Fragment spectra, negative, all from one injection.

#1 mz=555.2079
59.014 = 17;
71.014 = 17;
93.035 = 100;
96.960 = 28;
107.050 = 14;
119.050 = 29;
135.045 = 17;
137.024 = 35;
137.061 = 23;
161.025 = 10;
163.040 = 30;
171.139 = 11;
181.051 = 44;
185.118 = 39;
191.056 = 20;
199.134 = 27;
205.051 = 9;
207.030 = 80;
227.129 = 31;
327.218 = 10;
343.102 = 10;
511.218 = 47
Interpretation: Likely formula C26H36O13 ([M-H]-, ion C26H35O13-). CE 27.5.
Peak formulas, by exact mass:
- 59.014 C2H3O2-
- 71.014 C3H3O2-
- 93.035 C6H5O-
- 107.050 C7H7O-
- 119.050 C8H7O-
- 135.045 C8H7O2-
- 137.024 C7H5O3-
- 137.061 C8H9O2-
- 161.025 C9H5O3-
- 163.040 C9H7O3-
- 171.139 C10H19O2-
- 181.051 C9H9O4-
- 185.118 C10H17O3-
- 191.056 C7H11O6-
- 199.134 C11H19O3-
- 205.051 C11H9O4-
- 207.030 C10H7O5-
- 227.129 C12H19O4-
- 327.218 C18H31O5-
- 511.218 C25H35O11- loss of CO2

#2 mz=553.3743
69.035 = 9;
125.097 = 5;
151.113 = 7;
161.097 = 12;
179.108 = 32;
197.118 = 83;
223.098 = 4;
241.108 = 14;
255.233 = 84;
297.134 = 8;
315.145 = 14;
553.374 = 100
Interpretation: Composition C31H53O8-; not identified further. CE 27.5.
Peak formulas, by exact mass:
- 69.035 C4H5O-
- 125.097 C8H13O-
- 151.113 C10H15O-
- 161.097 C11H13O-
- 179.108 C11H15O2-
- 197.118 C11H17O3-
- 223.098 C12H15O4-
- 241.108 C12H17O5-
- 255.233 C16H31O2-
- 297.134 C15H21O6-
- 315.145 C15H23O7-
- 553.374 precursor

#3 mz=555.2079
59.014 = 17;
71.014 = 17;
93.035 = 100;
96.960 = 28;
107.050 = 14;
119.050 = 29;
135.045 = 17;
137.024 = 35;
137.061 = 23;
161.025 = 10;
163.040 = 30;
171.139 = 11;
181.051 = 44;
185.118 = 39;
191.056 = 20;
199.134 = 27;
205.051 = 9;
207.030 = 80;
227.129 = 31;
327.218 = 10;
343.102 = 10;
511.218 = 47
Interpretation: Likely formula C26H36O13 ([M-H]-, ion C26H35O13-). CE 27.5.
Peak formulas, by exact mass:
- 59.014 C2H3O2-
- 71.014 C3H3O2-
- 93.035 C6H5O-
- 107.050 C7H7O-
- 119.050 C8H7O-
- 135.045 C8H7O2-
- 137.024 C7H5O3-
- 137.061 C8H9O2-
- 161.025 C9H5O3-
- 163.040 C9H7O3-
- 171.139 C10H19O2-
- 181.051 C9H9O4-
- 185.118 C10H17O3-
- 191.056 C7H11O6-
- 199.134 C11H19O3-
- 205.051 C11H9O4-
- 207.030 C10H7O5-
- 227.129 C12H19O4-
- 327.218 C18H31O5-
- 511.218 C25H35O11- loss of CO2

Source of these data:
Source given for the study: Gardenia jasminoides
Mass spectrometer: Q Exactive
Title: Reference metabolome of Gardenia jasminoides, several tissues, redundant spectra removed
